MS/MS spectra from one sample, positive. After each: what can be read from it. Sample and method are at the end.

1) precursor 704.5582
307.299  3% "C21H39O+"
313.273  58% "C19H37O3+"
339.290  5% "C21H39O3+"
392.292  36% "C20H43NO4P+"
436.281  5% "C21H43NO6P+"
563.539  20% "C37H71O3+"
639.497  10% "C37H70NO5P+•"
675.565  4%
684.557  7%
686.548  3% "C39H77NO6P+ (loss of H2O)"
704.557  100% "C39H79NO7P+ precursor"
Annotation: Ion formula C39H79NO7P+; adduct and structure open. Likely class: Glycerophospholipids. (p = 1.00). tR 7.5 min.

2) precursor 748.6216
184.072  20% "C5H15NO4P+"
294.315  1% "C20H40N+"
307.298  1% "C21H39O+"
313.274  12% "C19H37O3+"
392.293  5%
563.539  3% "C37H71O3+"
704.559  15% "C39H79NO7P+ (loss of C3H8)"
748.618  100% "C42H87NO7P+ precursor"
Annotation: Lipid: PC O-34:0 (C42H86NO7P, [M+H]+). tR 7.5 min.

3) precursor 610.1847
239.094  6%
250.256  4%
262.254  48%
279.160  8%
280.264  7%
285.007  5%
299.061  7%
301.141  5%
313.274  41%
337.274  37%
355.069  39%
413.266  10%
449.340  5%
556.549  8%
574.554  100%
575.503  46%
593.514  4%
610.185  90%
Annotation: Unknown. tR 7.5 min.

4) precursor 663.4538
339.290  4%
383.140  3% "C22H24O4P+"
439.202  11% "C26H32O4P+"
495.264  39% "C30H40O4P+"
550.631  3%
551.327  42% "C34H48O4P+"
607.389  56% "C38H56O4P+ (loss of C4H8)"
660.558  5%
663.451  100% "C42H64O4P+ precursor"
Annotation: [M+H]+ of Tris(2,4-di-tert-butylphenyl)phosphate (C42H63O4P); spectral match. CC(C)(C)c1ccc(OP(=O)(Oc2ccc(C(C)(C)C)cc2C(C)(C)C)Oc2ccc(C(C)(C)C)cc2C(C)(C)C)c(C(C)(C)C)c1. tR 7.6 min.

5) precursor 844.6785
184.073  57% "C5H15NO4P+"
788.615  14% "C44H87NO8P+ (loss of C4H8)"
813.684  100%
844.678  29% "C48H95NO8P+ precursor"
Annotation: Lipid: PC 40:1 (C48H94NO8P, [M+H]+). Sum composition; the individual chains are not resolved. tR 7.6 min.

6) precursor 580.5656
250.251  7% "C17H32N+"
264.268  43% "C18H34N+"
281.288  6%
282.277  19%
292.298  7% "C20H38N+"
301.141  31%
302.146  29%
309.325  7%
310.311  17% "C20H40NO+"
327.344  6%
473.264  9%
544.542  7% "C37H70NO+ (loss of 2 H2O)"
562.553  100% "C37H72NO2+ (loss of H2O)"
565.352  4%
565.512  4%
565.564  62%
Annotation: Fragments are those of a ceramide. Mass fits Cer 18:1;O2/19:0, C37H73NO3, as [M+H]+. tR 7.7 min.

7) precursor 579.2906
301.141  100% "C16H22NaO4+"
413.264  56% "C24H38NaO4+"
478.392  15%
579.296  10% "C32H44NaO8+ precursor"
Annotation: Ion formula C32H44NaO8+; adduct and structure open. (p = 0.98). tR 7.7 min.

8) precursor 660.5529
201.163  5% "C15H21+"
267.210  6% "C20H27+"
285.221  9% "C20H29O+"
301.141  100%
341.305  45% "C21H41O3+"
359.260  9% "C23H35O3+"
413.267  35%
478.391  12% "C29H52NO4+"
579.297  7%
579.532  14% "C37H71O4+ (loss of C4H3NO)"
625.520  9% "C41H69O4+ (loss of H2O + NH3)"
643.528  16% "C41H71O5+ (loss of NH3)"
660.558  52% "C41H74NO5+ precursor"
Annotation: Head-group and chain ions give diacylglycerol: DG 18:0_20:5, C41H70O5, [M+NH4]+. tR 7.7 min.

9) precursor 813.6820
184.073  24% "C5H15NO4P+"
579.534  13%
660.560  1%
694.537  3%
795.670  1% "C47H92N2O5P+ (loss of H2O)"
813.681  100% "C47H94N2O6P+ precursor"
Annotation: [M+H]+ of SM 42:2;O2, C47H93N2O6P (rule-based lipid annotation). tR 7.8 min.

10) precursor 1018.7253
125.000  1% "C2H6O4P+"
184.073  17% "C5H15NO4P+"
708.495  1%
842.668  1%
1014.696  1%
1015.478  7%
1018.725  100% "C62H101NO8P+ precursor"
Annotation: [M+H]+ of PC 54:12, C62H100NO8P. (p = 0.91). tR 7.8 min.

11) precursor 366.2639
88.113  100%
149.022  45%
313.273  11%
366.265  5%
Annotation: No confident match or formula. tR 7.8 min.

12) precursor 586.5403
313.273  100% "C19H37O3+"
551.502  99% "C35H67O4+ (loss of H2O + NH3)"
569.512  8% "C35H69O5+ (loss of NH3)"
586.539  36% "C35H72NO5+ precursor"
Annotation: Head-group and chain ions give diacylglycerol: DG 16:0_16:0, C35H68O5, [M+NH4]+. tR 7.8 min.

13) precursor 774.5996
184.072  29% "C9H12O4+•"
313.273  35% "C19H37O3+"
551.503  61% "C35H67O4+"
586.539  13% "C35H72NO5+"
633.581  91% "C41H77O4+"
734.570  100% "C40H81NO8P+ (loss of C3H4)"
774.601  88% "C43H85NO8P+ precursor"
Annotation: Ion formula C43H85NO8P+; adduct and structure open. Likely class: Glycerophospholipids. (p = 0.92). tR 7.8 min.

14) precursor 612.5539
264.270  16%
292.301  4% "C20H38N+"
313.274  53% "C19H37O3+"
339.290  57% "C21H39O3+"
576.574  35%
577.520  100% "C37H69O4+ (loss of H2O + NH3)"
594.585  6%
595.529  11% "C37H71O5+ (loss of NH3)"
612.557  52% "C37H74NO5+ precursor"
Annotation: Level 3: DG 16:0_18:1 | C37H70O5 | [M+NH4]+. tR 7.9 min.

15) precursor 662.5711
189.163  4% "C14H21+"
203.179  16% "C15H23+"
259.242  4% "C19H31+"
269.227  25% "C20H29+"
287.237  38% "C20H31O+"
341.305  100% "C21H41O3+"
361.274  44% "C23H37O3+"
602.590  5%
627.535  40% "C41H71O4+ (loss of H2O + NH3)"
645.545  50% "C41H73O5+ (loss of NH3)"
662.572  57% "C41H76NO5+ precursor"
Annotation: diacylglycerol; DG 18:0_20:4; C41H72O5; [M+NH4]+. Double-bond positions are not determined. tR 8.0 min.

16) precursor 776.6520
184.073  20% "C5H15NO4P+"
385.275  8% "C25H37O3+"
392.295  4%
579.536  26% "C37H71O4+"
580.540  6%
667.526  38%
670.533  18%
703.600  29% "C41H84O6P+ (loss of C3H7NO)"
720.551  16%
721.506  29%
727.518  9%
727.616  2%
776.652  100% "C44H91NO7P+ precursor"
Annotation: [M+H]+ of PC O-36:0, C44H90NO7P (rule-based lipid annotation). Only the total of carbons and double bonds is known. tR 8.0 min.

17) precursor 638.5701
313.273  10% "C19H37O3+"
337.273  34% "C21H37O3+"
339.289  27% "C21H39O3+"
341.304  40% "C21H41O3+"
365.306  10% "C23H41O3+"
391.287  8%
449.336  9%
478.386  20%
492.408  4%
603.533  100% "C39H71O4+ (loss of H2O + NH3)"
621.305  5%
621.546  8% "C39H73O5+ (loss of NH3)"
638.572  63% "C39H76NO5+ precursor"
Annotation: diacylglycerol; DG 36:2; C39H72O5; [M+NH4]+. tR 8.0 min.

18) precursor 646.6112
262.253  29% "C18H32N+"
264.269  7% "C18H34N+"
280.263  5% "C18H34NO+"
287.238  4% "C20H31O+"
341.306  8% "C21H41O3+"
610.594  9% "C42H76NO+ (loss of 2 H2O)"
628.604  100% "C42H78NO2+ (loss of H2O)"
643.581  14%
646.611  32% "C42H80NO3+ precursor"
Annotation: Ion formula C42H80NO3+; adduct and structure open. Likely class: Sphingolipids. (p = 0.99). tR 8.0 min.

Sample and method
Species: Mus musculus
Genotype: Abca1/Abcg1 double knockout, rod specific
Material: retinal tissue
Time: 1 year old
Data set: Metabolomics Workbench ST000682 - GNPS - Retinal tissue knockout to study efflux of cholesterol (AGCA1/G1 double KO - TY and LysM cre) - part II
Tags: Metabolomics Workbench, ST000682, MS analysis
